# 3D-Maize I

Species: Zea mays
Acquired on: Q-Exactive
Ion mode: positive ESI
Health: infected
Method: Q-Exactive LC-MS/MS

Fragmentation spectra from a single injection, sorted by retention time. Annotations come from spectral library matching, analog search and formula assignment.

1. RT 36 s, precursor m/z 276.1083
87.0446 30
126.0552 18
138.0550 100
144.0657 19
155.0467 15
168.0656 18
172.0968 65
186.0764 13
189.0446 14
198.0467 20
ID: Composition C11H18NO7+; not identified further. Estimated probability 0.97.
Assigned peaks: 186.0764 C8H12NO4+ | 172.0968 C8H14NO3+ | 168.0656 C8H10NO3+ | 144.0657 C6H10NO3+ | 138.0550 C7H8NO2+ | 126.0552 C6H8NO2+ | 87.0446 C4H7O2+
Ranked candidates: 37% N-Acetylmuramic Acid, CC(=O)NC1C(O)OC(CO)C(O)C1OC(C)C(=O)O as [M+H-H2O]+ | 3% (5-acetamido-3,4,6-trihydroxyoxan-2-yl)methyl prop-2-enoate, C=CC(=O)OCC1OC(O)C(NC(C)=O)C(O)C1O as [M+H]+ | 60% other

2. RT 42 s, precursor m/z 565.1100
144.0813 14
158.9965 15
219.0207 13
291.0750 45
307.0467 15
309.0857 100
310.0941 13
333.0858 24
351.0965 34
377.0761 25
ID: Not annotated.

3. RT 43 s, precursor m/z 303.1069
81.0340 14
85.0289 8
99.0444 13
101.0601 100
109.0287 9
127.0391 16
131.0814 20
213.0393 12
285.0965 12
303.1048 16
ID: Composition C13H19O8+; not identified further. Another ion of the same compound would help confirm this. Estimated probability 0.96.
Assigned peaks: 303.1048 C13H19O8+ (precursor) | 285.0965 C13H17O7+ | 213.0393 C9H9O6+ | 127.0391 C6H7O3+ | 109.0287 C6H5O2+ | 101.0601 C5H9O2+ | 99.0444 C5H7O2+ | 85.0289 C4H5O2+ | 81.0340 C5H5O+

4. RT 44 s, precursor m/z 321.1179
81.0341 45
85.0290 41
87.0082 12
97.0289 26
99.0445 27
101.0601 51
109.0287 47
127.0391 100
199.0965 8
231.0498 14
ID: C13H21O9+; most likely C13H20O9 as [M+H]+. No structure assigned. Estimated probability 0.81.
Assigned peaks: 231.0498 C9H11O7+ | 199.0965 C10H15O4+ | 127.0391 C6H7O3+ | 109.0287 C6H5O2+ | 101.0601 C5H9O2+ | 99.0445 C5H7O2+ | 97.0289 C5H5O2+ | 87.0082 C3H3O3+ | 85.0290 C4H5O2+ | 81.0341 C5H5O+

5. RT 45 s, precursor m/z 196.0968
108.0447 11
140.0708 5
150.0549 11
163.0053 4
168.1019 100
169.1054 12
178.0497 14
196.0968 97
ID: Composition C10H14NO3+; not identified further. Estimated probability 0.98.
Assigned peaks: 196.0968 C10H14NO3+ (precursor) | 168.1019 C9H14NO2+ | 150.0549 C8H8NO2+ | 140.0708 C7H10NO2+ | 108.0447 C6H6NO+

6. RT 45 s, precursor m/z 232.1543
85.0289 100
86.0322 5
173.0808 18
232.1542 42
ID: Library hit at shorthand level: CAR 4:0 | C11H21NO4 | [M+H]+. The spectrum gives chain length, not branching or attachment site. Compound class: acylcarnitine.
Assigned peaks: 232.1542 C11H22NO4+ (precursor) | 173.0808 C8H13O4+ | 85.0289 C4H5O2+

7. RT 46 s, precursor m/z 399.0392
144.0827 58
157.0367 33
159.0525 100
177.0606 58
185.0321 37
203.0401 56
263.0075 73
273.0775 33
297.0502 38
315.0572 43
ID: Unassigned.

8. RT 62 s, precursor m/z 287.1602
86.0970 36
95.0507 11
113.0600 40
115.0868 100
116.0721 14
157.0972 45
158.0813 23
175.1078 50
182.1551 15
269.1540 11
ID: C13H23N2O5+; most likely C13H22N2O5 as [M+H]+. No structure assigned. Class: Carboxylic acids and derivatives. Estimated probability 0.96.
Assigned peaks: 182.1551 C11H20NO+ | 175.1078 C7H15N2O3+ | 158.0813 C7H12NO3+ | 157.0972 C7H13N2O2+ | 115.0868 C5H11N2O+ | 113.0600 C6H9O2+ | 86.0970 C5H12N+
Ranked candidates for C13H22N2O5 [M+H]+: 16% CC(=O)NC(CCCNC(=O)C=C(C)CCO)C(=O)O (in silico) | 3% CC(=O)CCCC(=O)NCCCC(NC(C)=O)C(=O)O (in silico) | 81% other
